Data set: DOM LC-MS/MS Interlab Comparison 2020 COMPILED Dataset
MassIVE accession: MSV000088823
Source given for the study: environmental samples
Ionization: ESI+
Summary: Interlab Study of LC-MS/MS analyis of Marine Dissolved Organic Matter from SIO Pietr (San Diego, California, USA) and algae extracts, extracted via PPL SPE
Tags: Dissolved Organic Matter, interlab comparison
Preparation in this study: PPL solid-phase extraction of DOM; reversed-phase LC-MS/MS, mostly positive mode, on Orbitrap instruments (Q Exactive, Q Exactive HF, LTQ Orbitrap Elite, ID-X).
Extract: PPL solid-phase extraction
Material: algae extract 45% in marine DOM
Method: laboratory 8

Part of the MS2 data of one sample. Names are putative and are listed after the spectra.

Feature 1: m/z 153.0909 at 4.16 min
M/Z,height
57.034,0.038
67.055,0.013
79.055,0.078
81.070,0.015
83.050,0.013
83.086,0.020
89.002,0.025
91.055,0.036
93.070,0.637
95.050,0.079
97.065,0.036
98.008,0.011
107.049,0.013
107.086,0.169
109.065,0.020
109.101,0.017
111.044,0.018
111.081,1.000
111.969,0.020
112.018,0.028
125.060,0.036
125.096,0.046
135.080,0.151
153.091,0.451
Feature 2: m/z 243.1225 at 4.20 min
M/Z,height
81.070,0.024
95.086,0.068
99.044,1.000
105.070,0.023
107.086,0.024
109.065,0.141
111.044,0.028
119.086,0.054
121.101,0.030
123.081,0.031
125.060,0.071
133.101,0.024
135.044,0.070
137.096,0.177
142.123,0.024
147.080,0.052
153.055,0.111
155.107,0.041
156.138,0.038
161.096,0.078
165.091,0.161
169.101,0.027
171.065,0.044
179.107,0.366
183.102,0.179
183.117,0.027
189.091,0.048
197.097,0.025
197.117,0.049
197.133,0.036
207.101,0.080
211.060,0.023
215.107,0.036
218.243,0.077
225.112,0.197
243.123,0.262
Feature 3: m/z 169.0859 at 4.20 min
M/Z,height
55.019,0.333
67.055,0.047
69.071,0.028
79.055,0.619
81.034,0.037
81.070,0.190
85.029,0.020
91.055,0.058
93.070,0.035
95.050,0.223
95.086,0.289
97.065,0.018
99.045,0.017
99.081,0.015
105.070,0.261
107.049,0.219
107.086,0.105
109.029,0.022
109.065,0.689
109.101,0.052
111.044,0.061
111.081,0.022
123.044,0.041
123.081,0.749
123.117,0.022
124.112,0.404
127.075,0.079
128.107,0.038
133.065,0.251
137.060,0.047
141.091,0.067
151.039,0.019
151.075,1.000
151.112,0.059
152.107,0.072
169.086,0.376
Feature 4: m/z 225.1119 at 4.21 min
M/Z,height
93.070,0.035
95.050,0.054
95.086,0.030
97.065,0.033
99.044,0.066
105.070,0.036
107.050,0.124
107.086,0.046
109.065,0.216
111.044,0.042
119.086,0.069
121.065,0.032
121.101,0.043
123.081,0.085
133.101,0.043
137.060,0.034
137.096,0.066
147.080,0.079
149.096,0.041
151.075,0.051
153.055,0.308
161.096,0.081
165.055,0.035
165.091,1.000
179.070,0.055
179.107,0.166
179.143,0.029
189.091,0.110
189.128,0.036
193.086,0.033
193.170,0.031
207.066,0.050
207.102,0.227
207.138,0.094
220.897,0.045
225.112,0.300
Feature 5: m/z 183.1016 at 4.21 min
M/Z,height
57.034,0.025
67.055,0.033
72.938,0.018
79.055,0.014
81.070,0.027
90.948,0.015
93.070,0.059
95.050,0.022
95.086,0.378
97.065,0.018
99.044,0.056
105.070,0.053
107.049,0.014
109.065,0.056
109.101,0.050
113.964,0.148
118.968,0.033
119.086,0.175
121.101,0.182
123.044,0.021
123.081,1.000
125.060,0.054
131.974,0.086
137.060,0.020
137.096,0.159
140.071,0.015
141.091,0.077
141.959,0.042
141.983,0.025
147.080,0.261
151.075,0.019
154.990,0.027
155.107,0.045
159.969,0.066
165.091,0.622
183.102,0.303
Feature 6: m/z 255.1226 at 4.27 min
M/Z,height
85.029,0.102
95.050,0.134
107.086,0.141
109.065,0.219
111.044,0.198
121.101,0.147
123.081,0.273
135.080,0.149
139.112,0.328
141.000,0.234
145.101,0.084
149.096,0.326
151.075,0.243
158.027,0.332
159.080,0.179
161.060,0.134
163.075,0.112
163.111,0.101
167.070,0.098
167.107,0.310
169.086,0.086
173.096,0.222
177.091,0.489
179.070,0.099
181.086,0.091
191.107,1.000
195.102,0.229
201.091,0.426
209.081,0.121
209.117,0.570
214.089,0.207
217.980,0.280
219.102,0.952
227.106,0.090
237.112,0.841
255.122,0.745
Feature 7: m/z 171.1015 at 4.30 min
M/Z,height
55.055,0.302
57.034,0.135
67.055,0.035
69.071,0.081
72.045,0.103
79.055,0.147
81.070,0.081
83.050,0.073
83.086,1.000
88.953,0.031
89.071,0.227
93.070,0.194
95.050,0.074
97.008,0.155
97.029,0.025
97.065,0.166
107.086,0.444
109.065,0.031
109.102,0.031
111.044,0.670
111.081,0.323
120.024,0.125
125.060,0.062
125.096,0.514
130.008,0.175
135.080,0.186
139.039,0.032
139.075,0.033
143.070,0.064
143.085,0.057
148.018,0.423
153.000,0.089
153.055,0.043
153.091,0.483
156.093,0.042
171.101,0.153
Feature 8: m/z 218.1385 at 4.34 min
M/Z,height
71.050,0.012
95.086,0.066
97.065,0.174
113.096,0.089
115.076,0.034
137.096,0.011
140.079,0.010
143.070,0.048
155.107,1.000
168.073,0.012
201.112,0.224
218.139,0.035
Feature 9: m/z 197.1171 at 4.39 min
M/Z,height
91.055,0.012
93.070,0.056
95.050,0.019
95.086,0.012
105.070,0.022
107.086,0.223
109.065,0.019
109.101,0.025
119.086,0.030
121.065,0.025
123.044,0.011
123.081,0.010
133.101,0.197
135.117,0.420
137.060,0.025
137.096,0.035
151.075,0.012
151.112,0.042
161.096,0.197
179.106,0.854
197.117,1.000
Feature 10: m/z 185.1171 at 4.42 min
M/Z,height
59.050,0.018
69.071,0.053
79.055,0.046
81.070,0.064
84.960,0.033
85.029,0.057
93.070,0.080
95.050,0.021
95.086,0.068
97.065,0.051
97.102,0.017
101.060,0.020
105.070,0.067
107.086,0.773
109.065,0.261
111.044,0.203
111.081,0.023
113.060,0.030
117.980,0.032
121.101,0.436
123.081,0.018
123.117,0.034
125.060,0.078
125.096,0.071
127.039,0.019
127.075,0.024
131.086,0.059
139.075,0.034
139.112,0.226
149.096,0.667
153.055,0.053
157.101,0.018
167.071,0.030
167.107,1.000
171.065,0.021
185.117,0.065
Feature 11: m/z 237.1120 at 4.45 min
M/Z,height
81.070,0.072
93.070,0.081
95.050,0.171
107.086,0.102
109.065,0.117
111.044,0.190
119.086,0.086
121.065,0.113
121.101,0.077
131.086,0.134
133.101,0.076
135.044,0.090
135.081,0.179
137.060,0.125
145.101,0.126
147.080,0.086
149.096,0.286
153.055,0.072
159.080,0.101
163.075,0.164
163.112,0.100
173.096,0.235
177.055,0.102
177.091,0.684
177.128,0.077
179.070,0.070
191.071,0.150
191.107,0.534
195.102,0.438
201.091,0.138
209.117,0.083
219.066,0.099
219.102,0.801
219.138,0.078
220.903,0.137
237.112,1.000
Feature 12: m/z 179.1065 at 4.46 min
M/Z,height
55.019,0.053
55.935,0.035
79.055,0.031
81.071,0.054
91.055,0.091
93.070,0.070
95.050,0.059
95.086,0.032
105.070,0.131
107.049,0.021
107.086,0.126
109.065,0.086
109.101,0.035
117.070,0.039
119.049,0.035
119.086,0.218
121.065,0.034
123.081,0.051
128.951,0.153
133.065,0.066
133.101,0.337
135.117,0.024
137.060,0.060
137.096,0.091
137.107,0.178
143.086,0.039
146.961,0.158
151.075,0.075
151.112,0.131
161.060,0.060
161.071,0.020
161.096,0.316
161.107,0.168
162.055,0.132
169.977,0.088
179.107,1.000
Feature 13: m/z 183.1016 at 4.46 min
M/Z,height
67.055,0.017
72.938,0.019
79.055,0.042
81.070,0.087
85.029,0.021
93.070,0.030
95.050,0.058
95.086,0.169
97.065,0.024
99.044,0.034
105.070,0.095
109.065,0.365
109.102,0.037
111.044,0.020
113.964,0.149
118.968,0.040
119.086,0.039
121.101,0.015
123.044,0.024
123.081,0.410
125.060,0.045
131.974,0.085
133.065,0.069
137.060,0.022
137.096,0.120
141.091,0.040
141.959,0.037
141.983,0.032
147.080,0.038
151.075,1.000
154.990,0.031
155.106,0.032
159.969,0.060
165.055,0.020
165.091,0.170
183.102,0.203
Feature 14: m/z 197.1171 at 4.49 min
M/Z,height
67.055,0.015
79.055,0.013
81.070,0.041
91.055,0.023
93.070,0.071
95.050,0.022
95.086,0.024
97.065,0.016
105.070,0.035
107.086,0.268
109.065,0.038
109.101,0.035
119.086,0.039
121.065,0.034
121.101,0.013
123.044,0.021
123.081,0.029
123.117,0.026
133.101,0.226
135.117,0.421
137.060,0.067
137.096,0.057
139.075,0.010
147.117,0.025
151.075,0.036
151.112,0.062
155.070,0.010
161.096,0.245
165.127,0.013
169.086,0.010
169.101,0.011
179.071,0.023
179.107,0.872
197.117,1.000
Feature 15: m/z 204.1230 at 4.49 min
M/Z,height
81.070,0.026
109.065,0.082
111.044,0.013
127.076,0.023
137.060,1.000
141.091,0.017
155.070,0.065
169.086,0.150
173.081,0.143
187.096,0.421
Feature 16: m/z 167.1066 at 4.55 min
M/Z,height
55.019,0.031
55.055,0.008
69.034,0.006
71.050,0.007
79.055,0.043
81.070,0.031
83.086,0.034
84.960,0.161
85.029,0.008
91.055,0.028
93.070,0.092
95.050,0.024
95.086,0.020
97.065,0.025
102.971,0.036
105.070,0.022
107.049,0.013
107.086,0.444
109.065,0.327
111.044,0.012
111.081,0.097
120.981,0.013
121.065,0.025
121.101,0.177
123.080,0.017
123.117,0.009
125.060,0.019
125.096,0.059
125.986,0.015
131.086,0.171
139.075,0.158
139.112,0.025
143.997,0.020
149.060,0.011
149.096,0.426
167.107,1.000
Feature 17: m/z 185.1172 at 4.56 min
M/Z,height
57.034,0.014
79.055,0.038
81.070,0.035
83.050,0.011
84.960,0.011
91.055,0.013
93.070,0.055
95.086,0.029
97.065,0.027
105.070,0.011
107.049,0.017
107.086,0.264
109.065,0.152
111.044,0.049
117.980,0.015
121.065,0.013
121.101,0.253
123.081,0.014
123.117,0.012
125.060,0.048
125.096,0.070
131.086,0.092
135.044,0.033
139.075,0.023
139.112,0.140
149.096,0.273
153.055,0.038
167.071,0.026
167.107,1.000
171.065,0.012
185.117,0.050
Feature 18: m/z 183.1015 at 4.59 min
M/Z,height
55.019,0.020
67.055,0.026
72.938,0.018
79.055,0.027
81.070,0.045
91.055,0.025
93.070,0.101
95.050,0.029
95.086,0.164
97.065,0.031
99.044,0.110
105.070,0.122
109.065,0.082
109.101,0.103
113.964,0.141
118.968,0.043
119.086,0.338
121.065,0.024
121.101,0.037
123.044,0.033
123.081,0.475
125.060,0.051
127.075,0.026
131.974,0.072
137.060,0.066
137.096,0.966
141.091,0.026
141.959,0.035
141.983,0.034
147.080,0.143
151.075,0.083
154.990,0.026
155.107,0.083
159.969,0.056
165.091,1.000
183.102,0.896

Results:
1 (153.0909): The ion is C9H13O2+.
Peak formulas, by exact mass: 153.091: C9H13O2+ (precursor); 135.080: C9H11O+ (loss of H2O); 125.096: C8H13O+ (loss of CO); 111.081: C7H11O+ (loss of C2H2O); 107.086: C8H11+ (loss of CH2O2); 95.050: C6H7O+ (loss of C3H6O); 93.070: C7H9+ (loss of C2H4O2); 79.055: C6H7+ (loss of C3H6O2)
2 (243.1225): Ion C12H19O5+, likely [M+H]+ of C12H18O5; structure open.
Peak formulas, by exact mass: 243.123: C12H19O5+ (precursor); 225.112: C12H17O4+ (loss of H2O); 207.101: C12H15O3+ (loss of 2 H2O); 197.117: C11H17O3+ (loss of CH2O2); 189.091: C12H13O2+ (loss of 3 H2O); 183.102: C10H15O3+ (loss of C2H4O2); 179.107: C11H15O2+ (loss of CH2O2 + H2O); 171.065: C8H11O4+ (loss of C4H8O); 165.091: C10H13O2+ (loss of C2H6O3); 161.096: C11H13O+ (loss of CH6O4); 155.107: C9H15O2+ (loss of C3H4O3); 153.055: C8H9O3+ (loss of C4H10O2); 147.080: C10H11O+ (loss of C2H8O4); 137.096: C9H13O+ (loss of C3H6O4); 125.060: C7H9O2+ (loss of C5H10O3); 119.086: C9H11+ (loss of C3H8O5); 109.065: C7H9O+ (loss of C5H10O4); 99.044: C5H7O2+ (loss of C7H12O3); 95.086: C7H11+ (loss of C5H8O5)
3 (169.0859): The ion is C9H13O3+.
Peak formulas, by exact mass: 169.086: C9H13O3+ (precursor); 151.075: C9H11O2+ (loss of H2O); 141.091: C8H13O2+ (loss of CO); 137.060: C8H9O2+ (loss of CH4O); 133.065: C9H9O+ (loss of 2 H2O); 127.075: C7H11O2+ (loss of C2H2O); 123.081: C8H11O+ (loss of CH2O2); 123.044: C7H7O2+ (loss of C2H6O); 111.044: C6H7O2+ (loss of C3H6O); 109.065: C7H9O+ (loss of C2H4O2); 107.086: C8H11+ (loss of CH2O3); 107.049: C7H7O+ (loss of C2H6O2); 105.070: C8H9+ (loss of CH2O2 + H2O); 95.086: C7H11+ (loss of C2H2O3); 95.050: C6H7O+ (loss of C3H6O2); 91.055: C7H7+ (loss of C2H6O3); 81.070: C6H9+ (loss of C3H4O3); 79.055: C6H7+ (loss of C3H6O3); 67.055: C5H7+ (loss of C4H6O3); 55.019: C3H3O+ (loss of C6H10O2)
Possible structures for C9H12O3 [M+H]+ (probability): 3-methyl-2-(3-oxobutyl)-2H-furan-5-one, CC(=O)CCC1OC(=O)C=C1C: 9%; Epoxyoxophorone, CC1(C)CC(=O)C2OC2(C)C1=O: 4%; 2-(3-oxobutyl)cyclopentane-1,3-dione, CC(=O)CCC1C(=O)CCC1=O: 3%; CC(=O)CCC1=C(C)COC1=O (in silico): 3%; none of these: 81%
4 (225.1119): The ion is C12H17O4+.
Peak formulas, by exact mass: 225.112: C12H17O4+ (precursor); 207.102: C12H15O3+ (loss of H2O); 189.091: C12H13O2+ (loss of 2 H2O); 179.107: C11H15O2+ (loss of CH2O2); 179.070: C10H11O3+ (loss of C2H6O); 165.091: C10H13O2+ (loss of C2H4O2); 161.096: C11H13O+ (loss of CH2O2 + H2O); 153.055: C8H9O3+ (loss of C4H8O); 151.075: C9H11O2+ (loss of C3H6O2); 149.096: C10H13O+ (loss of C2H4O3); 147.080: C10H11O+ (loss of C2H6O3); 137.096: C9H13O+ (loss of C3H4O3); 133.101: C10H13+ (loss of C2H4O4); 123.081: C8H11O+ (loss of C4H6O3); 121.101: C9H13+ (loss of C3H4O4); 119.086: C9H11+ (loss of C3H6O4); 111.044: C6H7O2+ (loss of C6H10O2); 109.065: C7H9O+ (loss of C5H8O3); 107.086: C8H11+ (loss of C4H6O4); 107.050: C7H7O+ (loss of C5H10O3); 99.044: C5H7O2+ (loss of C7H10O2); 95.050: C6H7O+ (loss of C6H10O3)
5 (183.1016): The ion is C10H15O3+.
Peak formulas, by exact mass: 183.102: C10H15O3+ (precursor); 165.091: C10H13O2+ (loss of H2O); 155.107: C9H15O2+ (loss of CO); 147.080: C10H11O+ (loss of 2 H2O); 141.091: C8H13O2+ (loss of C2H2O); 137.096: C9H13O+ (loss of CH2O2); 125.060: C7H9O2+ (loss of C3H6O); 123.081: C8H11O+ (loss of C2H4O2); 121.101: C9H13+ (loss of CH2O3); 119.086: C9H11+ (loss of CH2O2 + H2O); 109.101: C8H13+ (loss of C2H2O3); 109.065: C7H9O+ (loss of C3H6O2); 105.070: C8H9+ (loss of C2H6O3); 99.044: C5H7O2+ (loss of C5H8O); 95.086: C7H11+ (loss of C3H4O3); 93.070: C7H9+ (loss of C3H6O3)
6 (255.1226): Ion C13H19O5+, likely [M+H]+ of C13H18O5; structure open.
Peak formulas, by exact mass: 255.122: C13H19O5+ (precursor); 237.112: C13H17O4+ (loss of H2O); 219.102: C13H15O3+ (loss of 2 H2O); 209.117: C12H17O3+ (loss of CH2O2); 209.081: C11H13O4+ (loss of C2H6O); 201.091: C13H13O2+ (loss of 3 H2O); 195.102: C11H15O3+ (loss of C2H4O2); 191.107: C12H15O2+ (loss of CH2O2 + H2O); 181.086: C10H13O3+ (loss of C3H6O2); 179.070: C10H11O3+ (loss of C3H8O2); 177.091: C11H13O2+ (loss of C2H6O3); 173.096: C12H13O+ (loss of CH6O4); 169.086: C9H13O3+ (loss of C4H6O2); 167.107: C10H15O2+ (loss of C3H4O3); 167.070: C9H11O3+ (loss of C4H8O2); 163.111: C11H15O+ (loss of C2H4O4); 163.075: C10H11O2+ (loss of C3H8O3); 161.060: C10H9O2+ (loss of C3H10O3); 159.080: C11H11O+ (loss of C2H8O4); 151.075: C9H11O2+ (loss of C4H8O3); 149.096: C10H13O+ (loss of C3H6O4); 145.101: C11H13+ (loss of C2H6O5); 139.112: C9H15O+ (loss of C4H4O4); 135.080: C9H11O+ (loss of C4H8O4); 123.081: C8H11O+ (loss of C5H8O4); 121.101: C9H13+ (loss of C4H6O5); 111.044: C6H7O2+ (loss of C7H12O3); 109.065: C7H9O+ (loss of C6H10O4); 107.086: C8H11+ (loss of C5H8O5); 95.050: C6H7O+ (loss of C7H12O4); 85.029: C4H5O2+ (loss of C9H14O3)
7 (171.1015): The ion is C9H15O3+.
Peak formulas, by exact mass: 171.101: C9H15O3+ (precursor); 153.091: C9H13O2+ (loss of H2O); 143.070: C7H11O3+ (loss of C2H4); 135.080: C9H11O+ (loss of 2 H2O); 125.096: C8H13O+ (loss of CH2O2); 125.060: C7H9O2+ (loss of C2H6O); 111.081: C7H11O+ (loss of C2H4O2); 111.044: C6H7O2+ (loss of C3H8O); 107.086: C8H11+ (loss of CH2O2 + H2O); 97.065: C6H9O+ (loss of C3H6O2); 95.050: C6H7O+ (loss of C3H8O2); 93.070: C7H9+ (loss of C2H6O3); 83.086: C6H11+ (loss of C3H4O3); 83.050: C5H7O+ (loss of C4H8O2); 81.070: C6H9+ (loss of C3H6O3); 79.055: C6H7+ (loss of C3H8O3); 69.071: C5H9+ (loss of C4H6O3); 57.034: C3H5O+ (loss of C6H10O2); 55.055: C4H7+ (loss of C5H8O3)
8 (218.1385): The ion is C10H20NO4+.
Peak formulas, by exact mass: 218.139: C10H20NO4+ (precursor); 201.112: C10H17O4+ (loss of NH3); 155.107: C9H15O2+ (loss of CH5NO2); 143.070: C7H11O3+ (loss of C3H9NO); 113.096: C7H13O+ (loss of C3H7NO3); 97.065: C6H9O+ (loss of C4H11NO3); 95.086: C7H11+ (loss of C3H9NO4)
9 (197.1171): Neutral formula C11H16O3 ([M+H]+); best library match Loliolide, SMILES CC1(C)CC(O)CC2(C)OC(=O)C=C12.
Peak formulas, by exact mass: 197.117: C11H17O3+ (precursor); 179.106: C11H15O2+ (loss of H2O); 161.096: C11H13O+ (loss of 2 H2O); 151.112: C10H15O+ (loss of CH2O2); 151.075: C9H11O2+ (loss of C2H6O); 137.096: C9H13O+ (loss of C2H4O2); 137.060: C8H9O2+ (loss of C3H8O); 135.117: C10H15+ (loss of CH2O3); 133.101: C10H13+ (loss of CH2O2 + H2O); 123.081: C8H11O+ (loss of C3H6O2); 123.044: C7H7O2+ (loss of C4H10O); 121.065: C8H9O+ (loss of C3H8O2); 119.086: C9H11+ (loss of C2H6O3); 109.101: C8H13+ (loss of C3H4O3); 109.065: C7H9O+ (loss of C4H8O2); 107.086: C8H11+ (loss of C3H6O3); 105.070: C8H9+ (loss of C3H8O3); 95.086: C7H11+ (loss of C4H6O3); 95.050: C6H7O+ (loss of C5H10O2); 93.070: C7H9+ (loss of C4H8O3); 91.055: C7H7+ (loss of C4H10O3)
10 (185.1171): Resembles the [M+H]+ spectrum of Loliolide (CC1(C)CC(O)CC2(C)OC(=O)C=C12, m/z 197.1172); the precursor differs by -C. Formula C10H16O3, [M+H]+. The formula is firmer than the structure.
Peak formulas, by exact mass: 185.117: C10H17O3+ (precursor); 167.107: C10H15O2+ (loss of H2O); 149.096: C10H13O+ (loss of 2 H2O); 139.112: C9H15O+ (loss of CH2O2); 139.075: C8H11O2+ (loss of C2H6O); 131.086: C10H11+ (loss of 3 H2O); 125.096: C8H13O+ (loss of C2H4O2); 125.060: C7H9O2+ (loss of C3H8O); 123.117: C9H15+ (loss of CH2O3); 123.081: C8H11O+ (loss of C2H6O2); 121.101: C9H13+ (loss of CH2O2 + H2O); 113.060: C6H9O2+ (loss of C4H8O); 111.081: C7H11O+ (loss of C3H6O2); 111.044: C6H7O2+ (loss of C4H10O); 109.065: C7H9O+ (loss of C3H8O2); 107.086: C8H11+ (loss of C2H6O3); 105.070: C8H9+ (loss of C2H8O3); 101.060: C5H9O2+ (loss of C5H8O); 97.102: C7H13+ (loss of C3H4O3); 97.065: C6H9O+ (loss of C4H8O2); 95.086: C7H11+ (loss of C3H6O3); 95.050: C6H7O+ (loss of C4H10O2); 93.070: C7H9+ (loss of C3H8O3); 81.070: C6H9+ (loss of C4H8O3); 79.055: C6H7+ (loss of C4H10O3); 69.071: C5H9+ (loss of C5H8O3)
11 (237.1120): The ion is C13H17O4+.
Peak formulas, by exact mass: 237.112: C13H17O4+ (precursor); 219.102: C13H15O3+ (loss of H2O); 209.117: C12H17O3+ (loss of CO); 201.091: C13H13O2+ (loss of 2 H2O); 195.102: C11H15O3+ (loss of C2H2O); 191.107: C12H15O2+ (loss of CH2O2); 191.071: C11H11O3+ (loss of C2H6O); 179.070: C10H11O3+ (loss of C3H6O); 177.091: C11H13O2+ (loss of C2H4O2); 177.055: C10H9O3+ (loss of C3H8O); 173.096: C12H13O+ (loss of CH2O2 + H2O); 163.112: C11H15O+ (loss of C2H2O3); 163.075: C10H11O2+ (loss of C3H6O2); 159.080: C11H11O+ (loss of C2H6O3); 153.055: C8H9O3+ (loss of C5H8O); 149.096: C10H13O+ (loss of C3H4O3); 147.080: C10H11O+ (loss of C3H6O3); 145.101: C11H13+ (loss of C2H4O4); 137.060: C8H9O2+ (loss of C5H8O2); 135.081: C9H11O+ (loss of C4H6O3); 135.044: C8H7O2+ (loss of C5H10O2); 133.101: C10H13+ (loss of C3H4O4); 131.086: C10H11+ (loss of C3H6O4); 121.101: C9H13+ (loss of C4H4O4); 121.065: C8H9O+ (loss of C5H8O3); 119.086: C9H11+ (loss of C4H6O4); 111.044: C6H7O2+ (loss of C7H10O2); 109.065: C7H9O+ (loss of C6H8O3); 107.086: C8H11+ (loss of C5H6O4); 95.050: C6H7O+ (loss of C7H10O3); 93.070: C7H9+ (loss of C6H8O4); 81.070: C6H9+ (loss of C7H8O4)
12 (179.1065): The ion is C11H15O2+.
Peak formulas, by exact mass: 179.107: C11H15O2+ (precursor); 161.096: C11H13O+ (loss of H2O); 151.112: C10H15O+ (loss of CO); 151.075: C9H11O2+ (loss of C2H4); 143.086: C11H11+ (loss of 2 H2O); 137.096: C9H13O+ (loss of C2H2O); 137.060: C8H9O2+ (loss of C3H6); 135.117: C10H15+ (loss of CO2); 133.101: C10H13+ (loss of CH2O2); 133.065: C9H9O+ (loss of C2H6O); 123.081: C8H11O+ (loss of C3H4O); 121.065: C8H9O+ (loss of C3H6O); 119.086: C9H11+ (loss of C2H4O2); 119.049: C8H7O+ (loss of C3H8O); 117.070: C9H9+ (loss of C2H6O2); 109.101: C8H13+ (loss of C3H2O2); 109.065: C7H9O+ (loss of C4H6O); 107.086: C8H11+ (loss of C3H4O2); 107.049: C7H7O+ (loss of C4H8O); 105.070: C8H9+ (loss of C3H6O2); 95.086: C7H11+ (loss of C4H4O2); 95.050: C6H7O+ (loss of C5H8O); 93.070: C7H9+ (loss of C4H6O2); 91.055: C7H7+ (loss of C4H8O2); 81.071: C6H9+ (loss of C5H6O2); 79.055: C6H7+ (loss of C5H8O2); 55.019: C3H3O+ (loss of C8H12O)
13 (183.1016): The ion is C10H15O3+.
Peak formulas, by exact mass: 183.102: C10H15O3+ (precursor); 165.091: C10H13O2+ (loss of H2O); 151.075: C9H11O2+ (loss of CH4O); 141.091: C8H13O2+ (loss of C2H2O); 137.096: C9H13O+ (loss of CH2O2); 133.065: C9H9O+ (loss of CH6O2); 125.060: C7H9O2+ (loss of C3H6O); 123.081: C8H11O+ (loss of C2H4O2); 109.065: C7H9O+ (loss of C3H6O2); 105.070: C8H9+ (loss of C2H6O3); 95.086: C7H11+ (loss of C3H4O3); 95.050: C6H7O+ (loss of C4H8O2); 81.070: C6H9+ (loss of C4H6O3); 79.055: C6H7+ (loss of C4H8O3)
14 (197.1171): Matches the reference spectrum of Loliolide. Formula C11H16O3, ion [M+H]+, structure CC1(C)CC(O)CC2(C)OC(=O)C=C12.
Peak formulas, by exact mass: 197.117: C11H17O3+ (precursor); 179.107: C11H15O2+ (loss of H2O); 161.096: C11H13O+ (loss of 2 H2O); 151.112: C10H15O+ (loss of CH2O2); 151.075: C9H11O2+ (loss of C2H6O); 137.096: C9H13O+ (loss of C2H4O2); 137.060: C8H9O2+ (loss of C3H8O); 135.117: C10H15+ (loss of CH2O3); 133.101: C10H13+ (loss of CH2O2 + H2O); 123.117: C9H15+ (loss of C2H2O3); 123.081: C8H11O+ (loss of C3H6O2); 123.044: C7H7O2+ (loss of C4H10O); 121.065: C8H9O+ (loss of C3H8O2); 119.086: C9H11+ (loss of C2H6O3); 109.101: C8H13+ (loss of C3H4O3); 109.065: C7H9O+ (loss of C4H8O2); 107.086: C8H11+ (loss of C3H6O3); 105.070: C8H9+ (loss of C3H8O3); 95.086: C7H11+ (loss of C4H6O3); 95.050: C6H7O+ (loss of C5H10O2); 93.070: C7H9+ (loss of C4H8O3); 91.055: C7H7+ (loss of C4H10O3); 81.070: C6H9+ (loss of C5H8O3); 79.055: C6H7+ (loss of C5H10O3)
15 (204.1230): The ion is C9H18NO4+.
Peak formulas, by exact mass: 187.096: C9H15O4+ (loss of NH3); 173.081: C8H13O4+ (loss of CH5N); 169.086: C9H13O3+ (loss of H2O + NH3); 155.070: C8H11O3+ (loss of CH7NO); 137.060: C8H9O2+ (loss of CH9NO2); 109.065: C7H9O+ (loss of C2H9NO3)
16 (167.1066): The ion is C10H15O2+.
Peak formulas, by exact mass: 167.107: C10H15O2+ (precursor); 149.096: C10H13O+ (loss of H2O); 139.112: C9H15O+ (loss of CO); 139.075: C8H11O2+ (loss of C2H4); 131.086: C10H11+ (loss of 2 H2O); 125.096: C8H13O+ (loss of C2H2O); 125.060: C7H9O2+ (loss of C3H6); 121.101: C9H13+ (loss of CH2O2); 121.065: C8H9O+ (loss of C2H6O); 111.081: C7H11O+ (loss of C3H4O); 109.065: C7H9O+ (loss of C3H6O); 107.086: C8H11+ (loss of C2H4O2); 105.070: C8H9+ (loss of C2H6O2); 97.065: C6H9O+ (loss of C4H6O); 95.086: C7H11+ (loss of C3H4O2); 95.050: C6H7O+ (loss of C4H8O); 93.070: C7H9+ (loss of C3H6O2); 91.055: C7H7+ (loss of C3H8O2); 83.086: C6H11+ (loss of C4H4O2); 81.070: C6H9+ (loss of C4H6O2); 79.055: C6H7+ (loss of C4H8O2); 55.019: C3H3O+ (loss of C7H12O)
17 (185.1172): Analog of Loliolide (CC1(C)CC(O)CC2(C)OC(=O)C=C12); mass difference -12.0000, -C. So [M+H]+ of C10H16O3. Treat the relationship as a lead only.
Peak formulas, by exact mass: 185.117: C10H17O3+ (precursor); 167.107: C10H15O2+ (loss of H2O); 149.096: C10H13O+ (loss of 2 H2O); 139.112: C9H15O+ (loss of CH2O2); 139.075: C8H11O2+ (loss of C2H6O); 131.086: C10H11+ (loss of 3 H2O); 125.096: C8H13O+ (loss of C2H4O2); 125.060: C7H9O2+ (loss of C3H8O); 123.117: C9H15+ (loss of CH2O3); 123.081: C8H11O+ (loss of C2H6O2); 121.101: C9H13+ (loss of CH2O2 + H2O); 121.065: C8H9O+ (loss of C2H8O2); 111.044: C6H7O2+ (loss of C4H10O); 109.065: C7H9O+ (loss of C3H8O2); 107.086: C8H11+ (loss of C2H6O3); 107.049: C7H7O+ (loss of C3H10O2); 105.070: C8H9+ (loss of C2H8O3); 97.065: C6H9O+ (loss of C4H8O2); 95.086: C7H11+ (loss of C3H6O3); 93.070: C7H9+ (loss of C3H8O3); 91.055: C7H7+ (loss of C3H10O3); 83.050: C5H7O+ (loss of C5H10O2); 81.070: C6H9+ (loss of C4H8O3); 79.055: C6H7+ (loss of C4H10O3)
18 (183.1015): Level 3: related to the [M+H]+ ion of Terrein, CC=CC1=CC(=O)C(O)C1O, with +C2H4 (+28.0313 Da). Ion C10H15O3+, neutral C10H14O3. Treat the relationship as a lead only.
Peak formulas, by exact mass: 183.102: C10H15O3+ (precursor); 165.091: C10H13O2+ (loss of H2O); 155.107: C9H15O2+ (loss of CO); 147.080: C10H11O+ (loss of 2 H2O); 137.096: C9H13O+ (loss of CH2O2); 137.060: C8H9O2+ (loss of C2H6O); 127.075: C7H11O2+ (loss of C3H4O); 123.081: C8H11O+ (loss of C2H4O2); 121.101: C9H13+ (loss of CH2O3); 119.086: C9H11+ (loss of CH2O2 + H2O); 109.101: C8H13+ (loss of C2H2O3); 109.065: C7H9O+ (loss of C3H6O2); 95.050: C6H7O+ (loss of C4H8O2); 93.070: C7H9+ (loss of C3H6O3); 91.055: C7H7+ (loss of C3H8O3); 81.070: C6H9+ (loss of C4H6O3); 79.055: C6H7+ (loss of C4H8O3)
